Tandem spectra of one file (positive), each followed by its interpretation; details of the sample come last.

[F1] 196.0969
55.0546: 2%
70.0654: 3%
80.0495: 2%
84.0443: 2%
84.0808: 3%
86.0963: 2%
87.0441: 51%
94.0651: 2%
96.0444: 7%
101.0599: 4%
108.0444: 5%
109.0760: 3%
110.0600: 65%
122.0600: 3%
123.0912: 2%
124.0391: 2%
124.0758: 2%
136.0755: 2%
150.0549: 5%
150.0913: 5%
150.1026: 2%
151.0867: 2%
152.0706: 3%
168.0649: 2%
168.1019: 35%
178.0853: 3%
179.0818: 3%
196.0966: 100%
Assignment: The ion is C10H14NO3+. Confidence 0.99. RT = 24 s.
Peak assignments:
70.0654: C4H8N+
84.0808: C5H10N+
87.0441: C4H7O2+
96.0444: C5H6NO+
101.0599: C5H9O2+ (C5H5NO lost)
108.0444: C6H6NO+ (C4H8O2 lost)
110.0600: C6H8NO+ (C4H6O2 lost)
150.0549: C8H8NO2+ (C2H6O lost)
150.0913: C9H12NO+ (CH2O2 lost)
152.0706: C8H10NO2+ (C2H4O lost)
168.1019: C9H14NO2+ (CO lost)
178.0853: C10H12NO2+ (H2O lost)
196.0966: C10H14NO3+ precursor

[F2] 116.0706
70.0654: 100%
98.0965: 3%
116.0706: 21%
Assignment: The ion is C5H10NO2+. Class: Carboxylic acids and derivatives. May be an in-source fragment. Confidence 1.00. RT = 15 s.
Peak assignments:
70.0654: C4H8N+ (CH2O2 lost)
116.0706: C5H10NO2+ precursor

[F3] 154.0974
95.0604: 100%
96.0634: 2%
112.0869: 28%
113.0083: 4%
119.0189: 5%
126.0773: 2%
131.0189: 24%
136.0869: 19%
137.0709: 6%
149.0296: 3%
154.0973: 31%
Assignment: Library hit: N-Acetylhistamine; C7H11N3O; [M+H]+; CC(=O)NCCc1c[nH]cn1. RT = 18 s.
Peak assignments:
95.0604: C5H7N2+ (*CCc1c[nH]cn1)
112.0869: C5H10N3+ (C2H2O lost)
136.0869: C7H10N3+ (H2O lost)
137.0709: C7H9N2O+ (NH3 lost)
154.0973: C7H12N3O+ precursor

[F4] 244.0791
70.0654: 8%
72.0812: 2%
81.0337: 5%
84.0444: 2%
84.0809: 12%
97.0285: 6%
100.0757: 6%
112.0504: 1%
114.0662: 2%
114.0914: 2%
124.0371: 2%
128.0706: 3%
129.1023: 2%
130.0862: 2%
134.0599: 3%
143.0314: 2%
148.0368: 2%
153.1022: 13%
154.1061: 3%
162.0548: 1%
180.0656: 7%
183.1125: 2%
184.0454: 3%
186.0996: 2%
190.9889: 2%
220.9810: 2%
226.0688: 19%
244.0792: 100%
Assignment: Likely formula C8H15NO6 ([M+Na]+, ion C8H15NNaO6+). Class: Organooxygen compounds. Confidence 0.93. RT = 17 s.
Possible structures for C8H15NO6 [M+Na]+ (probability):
N-acetylglucosamine, CC(=O)NC1C(O)OC(CO)C(O)C1O 18%
N-Acetyl-D-Mannosamine, CC(=O)NC(C=O)C(O)C(O)C(O)CO 10%
other 72%
Peak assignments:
70.0654: C4H8N+
72.0812: C4H10N+
81.0337: C5H5O+
84.0444: C4H6NO+
84.0809: C5H10N+
97.0285: C5H5O2+
100.0757: C5H10NO+
114.0914: C6H12NO+
124.0371: C4H7NNaO2+
128.0706: C6H10NO2+
130.0862: C6H12NO2+
134.0599: C8H8NO+
143.0314: C4H8NaO4+
226.0688: C8H13NNaO5+ (H2O lost)
244.0792: C8H15NNaO6+ precursor

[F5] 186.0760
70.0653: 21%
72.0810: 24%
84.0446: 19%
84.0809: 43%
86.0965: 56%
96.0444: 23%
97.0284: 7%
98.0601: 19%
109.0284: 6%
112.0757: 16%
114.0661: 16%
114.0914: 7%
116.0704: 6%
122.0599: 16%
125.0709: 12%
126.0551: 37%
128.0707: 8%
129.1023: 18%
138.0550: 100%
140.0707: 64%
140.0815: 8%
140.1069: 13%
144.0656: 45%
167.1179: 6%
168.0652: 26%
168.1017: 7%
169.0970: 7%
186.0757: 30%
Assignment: The ion is C8H12NO4+. Confidence 1.00. RT = 25 s.
Possible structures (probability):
N-acetylglucosamine, CC(=O)NC1C(O)OC(CO)C(O)C1O as [M+H-2H2O]+ 28%
CC(=O)NC1=CC(O)C(CO)OC1O as [M+H-H2O]+ 7%
CC(=O)NC1C2OCC(O2)C(O)C1O as [M+H-H2O]+ 6%
N-Acetyl-D-Mannosamine, CC(=O)NC(C=O)C(O)C(O)C(O)CO as [M+H-2H2O]+ 5%
CC(=O)NC1C(O)OC2COC1C2O as [M+H-H2O]+ 3%
other 51%
Peak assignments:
70.0653: C4H8N+
72.0810: C4H10N+
84.0446: C4H6NO+
84.0809: C5H10N+
86.0965: C5H12N+ (C3O4 lost)
96.0444: C5H6NO+ (C3H6O3 lost)
97.0284: C5H5O2+ (C3H7NO2 lost)
98.0601: C5H8NO+ (C3H4O3 lost)
109.0284: C6H5O2+ (C2H7NO2 lost)
112.0757: C6H10NO+ (C2H2O3 lost)
114.0914: C6H12NO+ (C2O3 lost)
116.0704: C5H10NO2+ (C3H2O2 lost)
122.0599: C7H8NO+ (CH2O2 + H2O lost)
126.0551: C6H8NO2+ (C2H4O2 lost)
128.0707: C6H10NO2+ (C2H2O2 lost)
138.0550: C7H8NO2+ (CH4O2 lost)
140.0707: C7H10NO2+ (CH2O2 lost)
144.0656: C6H10NO3+ (C2H2O lost)
168.0652: C8H10NO3+ (H2O lost)
186.0757: C8H12NO4+ precursor

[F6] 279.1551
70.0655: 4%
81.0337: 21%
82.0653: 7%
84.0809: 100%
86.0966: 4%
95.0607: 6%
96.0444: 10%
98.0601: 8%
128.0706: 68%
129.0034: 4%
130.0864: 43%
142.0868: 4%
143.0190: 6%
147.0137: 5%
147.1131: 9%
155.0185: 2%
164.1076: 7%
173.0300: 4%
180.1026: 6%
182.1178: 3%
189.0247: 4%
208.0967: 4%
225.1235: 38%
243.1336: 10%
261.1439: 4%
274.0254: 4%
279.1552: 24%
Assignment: Level 3: related to the [M+H]+ ion of fructosyl-lysine, NC(CCCCNCC(=O)C(O)C(O)C(O)CO)C(=O)O, with -CH2O (-30.0106 Da). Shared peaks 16, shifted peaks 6. Ion C11H23N2O6+, neutral C11H22N2O6. The scaffold is a hypothesis. RT = 15 s.
Peak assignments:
70.0655: C4H8N+
81.0337: C5H5O+
82.0653: C5H8N+
84.0809: C5H10N+
86.0966: C5H12N+
96.0444: C5H6NO+
98.0601: C5H8NO+
128.0706: C6H10NO2+
130.0864: C6H12NO2+
142.0868: C7H12NO2+
147.1131: C6H15N2O2+
164.1076: C10H14NO+
180.1026: C10H14NO2+ (CH9NO4 lost)
182.1178: C10H16NO2+ (CH7NO4 lost)
208.0967: C11H14NO3+ (H9NO3 lost)
225.1235: C11H17N2O3+ (3 H2O lost)
243.1336: C11H19N2O4+ (2 H2O lost)
261.1439: C11H21N2O5+ (H2O lost)
279.1552: C11H23N2O6+ precursor

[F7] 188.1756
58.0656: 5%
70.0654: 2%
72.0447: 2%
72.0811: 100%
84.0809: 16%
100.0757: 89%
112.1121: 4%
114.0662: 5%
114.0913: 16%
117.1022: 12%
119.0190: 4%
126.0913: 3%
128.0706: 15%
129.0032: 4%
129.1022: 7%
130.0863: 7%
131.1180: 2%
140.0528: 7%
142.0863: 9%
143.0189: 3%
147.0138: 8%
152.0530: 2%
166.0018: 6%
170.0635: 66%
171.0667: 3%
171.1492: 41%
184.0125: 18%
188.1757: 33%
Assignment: Neutral formula C9H21N3O ([M+H]+); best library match N1-Acetylspermidine, SMILES CC(=O)NCCCNCCCCN. RT = 16 s.
Peak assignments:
58.0656: C3H8N+
70.0654: C4H8N+
72.0447: C3H6NO+
72.0811: C4H10N+ (*CCCCN)
84.0809: C5H10N+
100.0757: C5H10NO+ (*CCCNC(C)=O)
112.1121: C7H14N+ (C2H8N2O lost)
114.0913: C6H12NO+ (C3H10N2 lost)
117.1022: C5H13N2O+ (*NCCCNC(C)=O)
129.1022: C6H13N2O+ (*CNCCCNC(C)=O)
131.1180: C6H15N2O+ (*CNCCCNC(C)=O)
171.1492: C9H19N2O+ (NH3 lost)
188.1757: C9H22N3O+ precursor

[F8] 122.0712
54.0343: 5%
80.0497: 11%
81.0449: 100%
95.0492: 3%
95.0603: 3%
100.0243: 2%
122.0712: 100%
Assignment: The ion is C6H8N3+. Confidence 1.00. RT = 16 s.
Peak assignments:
54.0343: C3H4N+ (C3H4N2 lost)
80.0497: C5H6N+ (CH2N2 lost)
81.0449: C4H5N2+ (C2H3N lost)
122.0712: C6H8N3+ precursor

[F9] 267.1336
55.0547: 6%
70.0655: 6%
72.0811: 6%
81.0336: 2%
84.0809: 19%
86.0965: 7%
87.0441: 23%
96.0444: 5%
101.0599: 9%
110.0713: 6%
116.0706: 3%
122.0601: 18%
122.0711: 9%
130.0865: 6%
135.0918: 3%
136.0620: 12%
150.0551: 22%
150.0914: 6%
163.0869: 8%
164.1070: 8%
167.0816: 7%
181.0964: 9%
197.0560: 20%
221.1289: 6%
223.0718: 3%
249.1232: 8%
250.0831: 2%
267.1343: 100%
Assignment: Ion formula probably C13H19N2O4+. Confidence 0.61. RT = 25 s.
Peak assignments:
55.0547: C4H7+
70.0655: C4H8N+
72.0811: C4H10N+
81.0336: C5H5O+
84.0809: C5H10N+
86.0965: C5H12N+
87.0441: C4H7O2+
96.0444: C5H6NO+
101.0599: C5H9O2+
116.0706: C5H10NO2+
122.0601: C7H8NO+
130.0865: C6H12NO2+
135.0918: C8H11N2+
150.0551: C8H8NO2+
150.0914: C9H12NO+
163.0869: C9H11N2O+
164.1070: C10H14NO+
167.0816: C8H11N2O2+
181.0964: C9H13N2O2+ (C4H6O2 lost)
197.0560: C8H9N2O4+ (C5H10 lost)
221.1289: C12H17N2O2+ (CH2O2 lost)
223.0718: C10H11N2O4+ (C3H8 lost)
249.1232: C13H17N2O3+ (H2O lost)
267.1343: C13H19N2O4+ precursor

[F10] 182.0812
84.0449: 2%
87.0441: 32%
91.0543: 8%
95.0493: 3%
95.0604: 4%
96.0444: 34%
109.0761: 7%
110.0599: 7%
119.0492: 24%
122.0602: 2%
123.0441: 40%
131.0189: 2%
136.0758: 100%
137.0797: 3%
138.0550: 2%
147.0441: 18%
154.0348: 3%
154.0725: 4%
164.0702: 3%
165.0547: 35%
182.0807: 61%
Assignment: Level 3: C9H11NO3 | [M+H]+ | Tyrosine or isomer | NC(Cc1ccc(O)cc1)C(=O)O. RT = 21 s.
Peak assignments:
91.0543: C7H7+ (C2H5NO3 lost)
95.0493: C6H7O+ (C3H5NO2 lost)
119.0492: C8H7O+ (CH5NO2 lost)
123.0441: C7H7O2+ (C2H5NO lost)
136.0758: C8H10NO+ (CH2O2 lost)
147.0441: C9H7O2+ (H2O + NH3 lost)
165.0547: C9H9O3+ (NH3 lost)
182.0807: C9H12NO3+ precursor

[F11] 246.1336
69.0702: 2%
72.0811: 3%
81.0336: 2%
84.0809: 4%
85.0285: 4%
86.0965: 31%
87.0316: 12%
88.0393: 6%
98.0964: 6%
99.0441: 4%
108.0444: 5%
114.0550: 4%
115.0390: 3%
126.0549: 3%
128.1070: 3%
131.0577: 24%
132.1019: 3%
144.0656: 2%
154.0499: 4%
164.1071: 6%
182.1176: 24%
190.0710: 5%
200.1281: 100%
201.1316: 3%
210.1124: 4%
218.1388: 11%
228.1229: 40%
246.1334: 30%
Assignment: The ion is C11H20NO5+. Class: Carboxylic acids and derivatives. Confidence 1.00. RT = 23 s.
Peak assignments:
84.0809: C5H10N+
86.0965: C5H12N+
88.0393: C3H6NO2+
98.0964: C6H12N+
99.0441: C5H7O2+
108.0444: C6H6NO+
164.1071: C10H14NO+ (CH6O4 lost)
182.1176: C10H16NO2+ (CH2O2 + H2O lost)
190.0710: C7H12NO5+ (C4H8 lost)
200.1281: C10H18NO3+ (CH2O2 lost)
210.1124: C11H16NO3+ (2 H2O lost)
218.1388: C10H20NO4+ (CO lost)
228.1229: C11H18NO4+ (H2O lost)
246.1334: C11H20NO5+ precursor

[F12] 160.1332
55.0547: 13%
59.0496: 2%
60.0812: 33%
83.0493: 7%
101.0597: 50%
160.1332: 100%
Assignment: The ion is C8H18NO2+. Confidence 1.00. RT = 16 s.
Peak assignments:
55.0547: C4H7+
60.0812: C3H10N+
83.0493: C5H7O+ (C3H11NO lost)
101.0597: C5H9O2+ (C3H9N lost)
160.1332: C8H18NO2+ precursor

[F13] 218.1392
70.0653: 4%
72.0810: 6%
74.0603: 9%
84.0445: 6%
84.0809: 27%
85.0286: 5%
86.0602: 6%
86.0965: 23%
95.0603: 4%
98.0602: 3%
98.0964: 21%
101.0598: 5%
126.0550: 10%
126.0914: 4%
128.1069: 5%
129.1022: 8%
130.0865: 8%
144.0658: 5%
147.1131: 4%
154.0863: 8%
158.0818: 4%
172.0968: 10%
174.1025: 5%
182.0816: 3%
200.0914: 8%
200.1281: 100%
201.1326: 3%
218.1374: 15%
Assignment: The ion is C10H20NO4+. Confidence 1.00. RT = 24 s.
Peak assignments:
72.0810: C4H10N+
74.0603: C3H8NO+
84.0445: C4H6NO+
84.0809: C5H10N+
85.0286: C4H5O2+
86.0602: C4H8NO+
86.0965: C5H12N+
98.0964: C6H12N+
101.0598: C5H9O2+
128.1069: C7H14NO+ (C3H6O3 lost)
130.0865: C6H12NO2+ (C4H8O2 lost)
144.0658: C6H10NO3+ (C4H10O lost)
154.0863: C8H12NO2+ (C2H8O2 lost)
172.0968: C8H14NO3+ (C2H6O lost)
200.1281: C10H18NO3+ (H2O lost)
218.1374: C10H20NO4+ precursor

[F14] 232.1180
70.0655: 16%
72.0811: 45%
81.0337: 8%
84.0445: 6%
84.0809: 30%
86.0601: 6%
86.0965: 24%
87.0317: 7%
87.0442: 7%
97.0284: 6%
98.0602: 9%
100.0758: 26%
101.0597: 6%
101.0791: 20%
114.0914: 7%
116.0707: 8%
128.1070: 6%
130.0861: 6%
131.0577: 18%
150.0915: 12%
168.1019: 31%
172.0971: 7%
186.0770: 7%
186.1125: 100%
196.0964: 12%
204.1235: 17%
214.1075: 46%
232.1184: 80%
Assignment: The ion is C10H18NO5+. Class: Carboxylic acids and derivatives. Confidence 0.99. RT = 24 s.
Peak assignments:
70.0655: C4H8N+
72.0811: C4H10N+
81.0337: C5H5O+
84.0445: C4H6NO+
84.0809: C5H10N+
86.0601: C4H8NO+
86.0965: C5H12N+
87.0442: C4H7O2+
97.0284: C5H5O2+
98.0602: C5H8NO+
100.0758: C5H10NO+
101.0597: C5H9O2+
114.0914: C6H12NO+
116.0707: C5H10NO2+
128.1070: C7H14NO+
130.0861: C6H12NO2+
150.0915: C9H12NO+ (CH6O4 lost)
168.1019: C9H14NO2+ (CH2O2 + H2O lost)
172.0971: C8H14NO3+ (C2H4O2 lost)
186.0770: C8H12NO4+ (C2H6O lost)
186.1125: C9H16NO3+ (CH2O2 lost)
196.0964: C10H14NO3+ (2 H2O lost)
204.1235: C9H18NO4+ (CO lost)
214.1075: C10H16NO4+ (H2O lost)
232.1184: C10H18NO5+ precursor

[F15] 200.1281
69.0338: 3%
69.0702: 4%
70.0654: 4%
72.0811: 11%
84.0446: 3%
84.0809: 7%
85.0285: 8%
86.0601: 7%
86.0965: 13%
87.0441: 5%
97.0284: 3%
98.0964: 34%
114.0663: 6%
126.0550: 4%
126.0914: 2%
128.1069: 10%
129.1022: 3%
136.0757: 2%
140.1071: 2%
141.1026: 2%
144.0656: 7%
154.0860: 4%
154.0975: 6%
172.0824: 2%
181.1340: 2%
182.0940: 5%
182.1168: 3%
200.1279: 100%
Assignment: The ion is C10H18NO3+. Confidence 1.00. RT = 23 s.
Peak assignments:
69.0338: C4H5O+
69.0702: C5H9+
70.0654: C4H8N+
72.0811: C4H10N+
84.0446: C4H6NO+
84.0809: C5H10N+
85.0285: C4H5O2+
86.0601: C4H8NO+
86.0965: C5H12N+
87.0441: C4H7O2+
97.0284: C5H5O2+
98.0964: C6H12N+
126.0550: C6H8NO2+ (C4H10O lost)
126.0914: C7H12NO+ (C3H6O2 lost)
128.1069: C7H14NO+ (C3H4O2 lost)
136.0757: C8H10NO+ (C2H8O2 lost)
140.1071: C8H14NO+ (C2H4O2 lost)
144.0656: C6H10NO3+ (C4H8 lost)
154.0860: C8H12NO2+ (C2H6O lost)
182.0940: C10H14O3+•
182.1168: C10H16NO2+ (H2O lost)
200.1279: C10H18NO3+ precursor

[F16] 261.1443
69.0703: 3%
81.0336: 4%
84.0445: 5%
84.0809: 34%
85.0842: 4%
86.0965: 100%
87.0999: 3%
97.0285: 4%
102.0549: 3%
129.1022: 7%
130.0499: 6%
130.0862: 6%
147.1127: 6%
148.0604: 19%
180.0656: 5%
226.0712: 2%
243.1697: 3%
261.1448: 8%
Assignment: Tentative: Leu-Glu (C11H20N2O5, [M+H]+), C(N)(CC(C)C)C(=O)NC(CCC(=O)O)C(=O)O, or a close isomer. RT = 23 s.
Peak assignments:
69.0703: C5H9+
84.0445: C4H6NO+
84.0809: C5H10N+
86.0965: C5H12N+
102.0549: C4H8NO2+
129.1022: C6H13N2O+
130.0499: C5H8NO3+
130.0862: C6H12NO2+
147.1127: C6H15N2O2+
148.0604: C5H10NO4+
261.1448: C11H21N2O5+ precursor

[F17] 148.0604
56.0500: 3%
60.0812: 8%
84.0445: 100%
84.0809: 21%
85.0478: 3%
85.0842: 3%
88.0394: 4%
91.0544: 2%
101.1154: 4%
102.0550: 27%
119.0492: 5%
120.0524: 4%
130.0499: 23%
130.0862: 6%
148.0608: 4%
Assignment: [M+H]+ of C5H9NO4. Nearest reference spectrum glutamic acid, NC(CCC(=O)O)C(=O)O; the fit is partial, so an isomer is as likely. Class: Organic acids and derivatives / Carboxylic acids and derivatives. May be an in-source fragment of F16. RT = 25 s.
Peak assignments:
56.0500: C3H6N+ (C2H4O4 lost)
84.0445: C4H6NO+ (CH2O2 + H2O lost)
102.0550: C4H8NO2+ (CH2O2 lost)
130.0499: C5H8NO3+ (H2O lost)
148.0608: C5H10NO4+ precursor

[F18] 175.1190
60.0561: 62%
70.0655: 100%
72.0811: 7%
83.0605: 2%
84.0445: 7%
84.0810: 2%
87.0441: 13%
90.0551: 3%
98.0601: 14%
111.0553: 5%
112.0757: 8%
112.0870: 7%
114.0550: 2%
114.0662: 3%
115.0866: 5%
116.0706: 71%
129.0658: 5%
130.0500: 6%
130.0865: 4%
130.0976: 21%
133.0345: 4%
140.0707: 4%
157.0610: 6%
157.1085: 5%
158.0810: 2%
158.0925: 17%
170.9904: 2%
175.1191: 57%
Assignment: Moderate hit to Arginine, N=C(N)NCCCC(N)C(=O)O; C6H14N4O2 as [M+H]+. The formula is firmer than the structure. (Carboxylic acids and derivatives). RT = 15 s.
Peak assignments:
70.0655: C4H8N+
72.0811: C4H10N+
98.0601: C5H8NO+ (CH7N3O lost)
112.0870: C5H10N3+ (CH5NO2 lost)
115.0866: C5H11N2O+ (CH4N2O lost)
116.0706: C5H10NO2+ (CH5N3 lost)
130.0976: C5H12N3O+ (CH3NO lost)
157.1085: C6H13N4O+ (H2O lost)
158.0925: C6H12N3O2+ (NH3 lost)
175.1191: C6H15N4O2+ precursor

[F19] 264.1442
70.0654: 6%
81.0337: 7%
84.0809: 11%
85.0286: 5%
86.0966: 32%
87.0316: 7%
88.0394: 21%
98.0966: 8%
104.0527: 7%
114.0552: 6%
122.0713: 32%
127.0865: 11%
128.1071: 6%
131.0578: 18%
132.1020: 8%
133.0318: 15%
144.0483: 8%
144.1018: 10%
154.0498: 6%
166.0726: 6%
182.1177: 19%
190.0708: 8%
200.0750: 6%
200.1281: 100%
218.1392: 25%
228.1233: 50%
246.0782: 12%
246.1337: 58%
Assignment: Likely formula C11H21NO6 ([M+H]+, ion C11H22NO6+). Confidence 0.96. RT = 22 s.
Possible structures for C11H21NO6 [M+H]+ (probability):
CC(C)CC(NCC(=O)C(O)C(O)CO)C(=O)O 19%
CC(C)CC(NCC1(O)OCC(O)C1O)C(=O)O (in silico) 6%
other 75%
Peak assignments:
70.0654: C4H8N+
81.0337: C5H5O+
84.0809: C5H10N+
85.0286: C4H5O2+
86.0966: C5H12N+
88.0394: C3H6NO2+
98.0966: C6H12N+
114.0552: C5H8NO2+
128.1071: C7H14NO+
132.1020: C6H14NO2+
144.1018: C7H14NO2+
182.1177: C10H16NO2+ (CH6O4 lost)
190.0708: C7H12NO5+ (C4H10O lost)
200.1281: C10H18NO3+ (CH2O2 + H2O lost)
218.1392: C10H20NO4+ (CH2O2 lost)
228.1233: C11H18NO4+ (2 H2O lost)
246.1337: C11H20NO5+ (H2O lost)

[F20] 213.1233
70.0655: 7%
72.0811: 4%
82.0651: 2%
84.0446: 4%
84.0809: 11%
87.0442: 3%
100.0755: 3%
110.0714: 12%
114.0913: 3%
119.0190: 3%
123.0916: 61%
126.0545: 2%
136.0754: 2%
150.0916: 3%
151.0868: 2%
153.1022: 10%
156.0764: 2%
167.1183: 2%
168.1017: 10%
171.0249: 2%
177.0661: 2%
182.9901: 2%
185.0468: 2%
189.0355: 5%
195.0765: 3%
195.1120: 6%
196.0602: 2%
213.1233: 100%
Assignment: The ion is C10H17N2O3+. Confidence 0.92. RT = 19 s.
Peak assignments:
70.0655: C4H8N+
72.0811: C4H10N+
84.0446: C4H6NO+
84.0809: C5H10N+
87.0442: C4H7O2+
100.0755: C5H10NO+
114.0913: C6H12NO+ (C4H5NO2 lost)
123.0916: C7H11N2+ (C3H6O3 lost)
150.0916: C9H12NO+ (CH5NO2 lost)
153.1022: C8H13N2O+ (C2H4O2 lost)
168.1017: C9H14NO2+ (CH3NO lost)
195.1120: C10H15N2O2+ (H2O lost)
213.1233: C10H17N2O3+ precursor

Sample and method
Organism: Mus musculus
Acquired on: Q Exactive
Preparation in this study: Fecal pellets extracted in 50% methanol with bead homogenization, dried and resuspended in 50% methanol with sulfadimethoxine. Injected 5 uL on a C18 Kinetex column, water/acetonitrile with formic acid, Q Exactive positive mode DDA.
Treatment: vehicle (borate-buffered saline)
Social defeat: SHC
Method: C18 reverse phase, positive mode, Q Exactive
Latitude and longitude as deposited: 40.10 N, 107.25 W
Time: day -1
Material: feces
Setting: normal light:dark cycle
Strain: C57BL/6N
Data set: ONR Primary - Stool
